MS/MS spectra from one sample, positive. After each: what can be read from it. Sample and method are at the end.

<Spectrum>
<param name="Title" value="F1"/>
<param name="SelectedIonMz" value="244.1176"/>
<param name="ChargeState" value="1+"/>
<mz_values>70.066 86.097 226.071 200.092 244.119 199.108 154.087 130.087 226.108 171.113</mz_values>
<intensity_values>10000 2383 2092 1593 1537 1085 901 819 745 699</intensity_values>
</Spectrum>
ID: Ion formula C11H18NO5+; adduct and structure open. Possibly formed in the source. (p = 0.93). RT = 6.0 min

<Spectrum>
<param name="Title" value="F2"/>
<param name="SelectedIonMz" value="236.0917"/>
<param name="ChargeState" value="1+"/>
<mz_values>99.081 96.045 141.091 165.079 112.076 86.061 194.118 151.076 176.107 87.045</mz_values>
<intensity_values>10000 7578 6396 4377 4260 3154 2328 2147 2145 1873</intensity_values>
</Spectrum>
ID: C12H14NO4+; most likely C12H13NO4 as [M+H]+. No structure assigned. (p = 0.84). RT = 6.1 min

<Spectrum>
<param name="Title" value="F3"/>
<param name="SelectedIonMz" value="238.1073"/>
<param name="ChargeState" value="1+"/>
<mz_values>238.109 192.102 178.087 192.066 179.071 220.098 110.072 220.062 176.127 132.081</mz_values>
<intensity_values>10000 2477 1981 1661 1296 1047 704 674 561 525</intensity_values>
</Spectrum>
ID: Ion formula C12H16NO4+; adduct and structure open. (p = 0.99). RT = 6.1 min

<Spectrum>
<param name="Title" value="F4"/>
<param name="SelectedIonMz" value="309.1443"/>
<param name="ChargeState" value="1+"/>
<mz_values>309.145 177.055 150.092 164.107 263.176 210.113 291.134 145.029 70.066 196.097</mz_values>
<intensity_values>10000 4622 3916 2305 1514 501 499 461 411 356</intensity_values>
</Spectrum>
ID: C15H21N2O5+; most likely C15H20N2O5 as [M+H]+. No structure assigned. (p = 0.97). RT = 6.2 min

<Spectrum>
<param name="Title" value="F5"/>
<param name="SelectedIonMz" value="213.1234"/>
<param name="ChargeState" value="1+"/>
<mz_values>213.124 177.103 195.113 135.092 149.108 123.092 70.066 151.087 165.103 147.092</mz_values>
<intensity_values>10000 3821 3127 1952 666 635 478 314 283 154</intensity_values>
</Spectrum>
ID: Ion formula C10H17N2O3+; adduct and structure open. (p = 1.00). RT = 6.2 min

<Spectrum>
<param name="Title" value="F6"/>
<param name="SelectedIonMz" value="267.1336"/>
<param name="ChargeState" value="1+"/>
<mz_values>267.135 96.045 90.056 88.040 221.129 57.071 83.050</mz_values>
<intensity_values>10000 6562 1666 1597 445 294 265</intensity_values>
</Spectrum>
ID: Ion formula C13H19N2O4+; adduct and structure open. (p = 0.94). RT = 6.0 min

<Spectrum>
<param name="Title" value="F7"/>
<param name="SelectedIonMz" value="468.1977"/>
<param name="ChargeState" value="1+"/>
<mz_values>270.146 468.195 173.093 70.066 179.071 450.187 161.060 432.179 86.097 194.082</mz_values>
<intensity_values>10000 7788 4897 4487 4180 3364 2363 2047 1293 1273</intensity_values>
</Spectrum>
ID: No confident match or formula. RT = 6.2 min

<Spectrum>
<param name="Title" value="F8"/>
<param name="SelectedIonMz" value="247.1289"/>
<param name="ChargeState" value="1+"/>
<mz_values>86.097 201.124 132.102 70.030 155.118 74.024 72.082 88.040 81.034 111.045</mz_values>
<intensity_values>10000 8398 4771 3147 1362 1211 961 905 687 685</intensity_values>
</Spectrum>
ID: Ion formula C10H19N2O5+; adduct and structure open. (p = 1.00). RT = 6.2 min

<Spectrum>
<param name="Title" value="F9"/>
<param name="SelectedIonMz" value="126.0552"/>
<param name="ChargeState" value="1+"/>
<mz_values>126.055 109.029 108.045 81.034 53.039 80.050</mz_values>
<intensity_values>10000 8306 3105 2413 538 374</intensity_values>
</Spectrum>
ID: Ion formula C6H8NO2+; adduct and structure open. (p = 0.99). RT = 6.1 min

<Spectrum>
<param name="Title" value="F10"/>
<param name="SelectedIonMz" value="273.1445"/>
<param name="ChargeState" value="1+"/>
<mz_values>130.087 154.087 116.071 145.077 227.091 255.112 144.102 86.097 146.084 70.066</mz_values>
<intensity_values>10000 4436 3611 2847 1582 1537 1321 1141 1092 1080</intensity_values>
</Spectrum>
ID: Ion formula C12H21N2O5+; adduct and structure open. (p = 0.99). RT = 6.2 min

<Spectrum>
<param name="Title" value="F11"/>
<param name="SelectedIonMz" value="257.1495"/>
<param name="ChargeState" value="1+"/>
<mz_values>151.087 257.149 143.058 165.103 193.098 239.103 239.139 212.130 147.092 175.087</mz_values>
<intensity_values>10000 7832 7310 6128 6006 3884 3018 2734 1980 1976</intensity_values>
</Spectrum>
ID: Ion formula C12H21N2O4+; adduct and structure open. Possibly formed in the source. (p = 0.97). RT = 6.1 min

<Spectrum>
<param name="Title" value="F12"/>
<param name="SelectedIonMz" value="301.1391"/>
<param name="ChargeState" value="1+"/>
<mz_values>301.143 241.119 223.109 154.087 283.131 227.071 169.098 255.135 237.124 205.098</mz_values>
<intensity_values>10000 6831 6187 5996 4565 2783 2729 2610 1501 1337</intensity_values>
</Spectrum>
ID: No confident match or formula. RT = 6.0 min

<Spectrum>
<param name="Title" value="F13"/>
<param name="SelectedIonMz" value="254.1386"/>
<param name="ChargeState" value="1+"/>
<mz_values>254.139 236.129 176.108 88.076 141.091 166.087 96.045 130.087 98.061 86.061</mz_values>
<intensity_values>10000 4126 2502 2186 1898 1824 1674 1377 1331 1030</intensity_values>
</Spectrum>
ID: C13H20NO4+; most likely C13H19NO4 as [M+H]+. No structure assigned. (p = 0.94). RT = 6.1 min

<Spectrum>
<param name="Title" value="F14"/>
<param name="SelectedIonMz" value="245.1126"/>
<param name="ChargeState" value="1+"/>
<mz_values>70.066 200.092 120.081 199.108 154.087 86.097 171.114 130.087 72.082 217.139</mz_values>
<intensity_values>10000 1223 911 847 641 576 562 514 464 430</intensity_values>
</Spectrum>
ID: Ion formula C10H17N2O5+; adduct and structure open. Likely class: Carboxylic acids and derivatives. Possibly formed in the source. (p = 1.00). RT = 6.0 min

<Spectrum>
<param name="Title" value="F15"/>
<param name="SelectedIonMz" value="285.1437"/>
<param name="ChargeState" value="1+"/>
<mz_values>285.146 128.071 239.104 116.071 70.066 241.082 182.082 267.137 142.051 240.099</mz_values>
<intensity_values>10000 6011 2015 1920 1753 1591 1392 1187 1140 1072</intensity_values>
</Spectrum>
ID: Ion formula C13H21N2O5+; adduct and structure open. Likely class: Carboxylic acids and derivatives. (p = 0.99). RT = 6.0 min

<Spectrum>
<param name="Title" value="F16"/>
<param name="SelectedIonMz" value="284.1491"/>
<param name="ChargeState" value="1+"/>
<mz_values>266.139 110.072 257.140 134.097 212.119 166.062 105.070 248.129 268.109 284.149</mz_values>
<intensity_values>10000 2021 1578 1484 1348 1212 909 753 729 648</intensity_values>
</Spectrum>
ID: C14H22NO5+; most likely C14H21NO5 as [M+H]+. No structure assigned. (p = 0.92). RT = 6.1 min

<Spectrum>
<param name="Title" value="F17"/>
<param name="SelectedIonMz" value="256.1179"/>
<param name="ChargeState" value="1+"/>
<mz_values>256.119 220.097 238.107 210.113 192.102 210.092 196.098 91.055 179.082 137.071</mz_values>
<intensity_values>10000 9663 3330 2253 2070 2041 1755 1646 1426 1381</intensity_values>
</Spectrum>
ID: Ion formula C12H18NO5+; adduct and structure open. (p = 0.98). RT = 6.0 min

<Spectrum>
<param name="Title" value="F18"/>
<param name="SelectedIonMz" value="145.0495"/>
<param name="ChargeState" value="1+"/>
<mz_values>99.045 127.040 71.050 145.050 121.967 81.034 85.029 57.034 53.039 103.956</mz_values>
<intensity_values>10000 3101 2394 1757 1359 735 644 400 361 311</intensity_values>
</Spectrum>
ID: Ion formula C6H9O4+; adduct and structure open. (p = 1.00). RT = 6.1 min

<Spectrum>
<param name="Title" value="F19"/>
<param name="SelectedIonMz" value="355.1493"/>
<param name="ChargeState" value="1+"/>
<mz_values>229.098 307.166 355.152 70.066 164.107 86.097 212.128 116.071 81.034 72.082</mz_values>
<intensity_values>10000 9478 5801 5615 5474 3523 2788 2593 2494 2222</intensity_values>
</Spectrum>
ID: Best formula C16H22N2O7 as [M+H]+; not identified further. RT = 6.2 min

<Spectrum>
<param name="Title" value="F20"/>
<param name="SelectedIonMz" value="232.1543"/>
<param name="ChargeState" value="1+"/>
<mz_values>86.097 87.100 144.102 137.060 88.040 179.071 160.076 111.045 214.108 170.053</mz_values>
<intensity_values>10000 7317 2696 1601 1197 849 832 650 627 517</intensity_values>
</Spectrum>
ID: Ion formula C11H22NO4+; adduct and structure open. (p = 0.98). RT = 6.1 min

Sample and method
Source given for the study: cereal vinegar sediment (food)
Mass spectrometer: Q Exactive HF-X
Sample: method: positive mode, HSS T3, Q Exactive HF-X; material: cereal vinegar sediment; extract: 80% methanol
Study: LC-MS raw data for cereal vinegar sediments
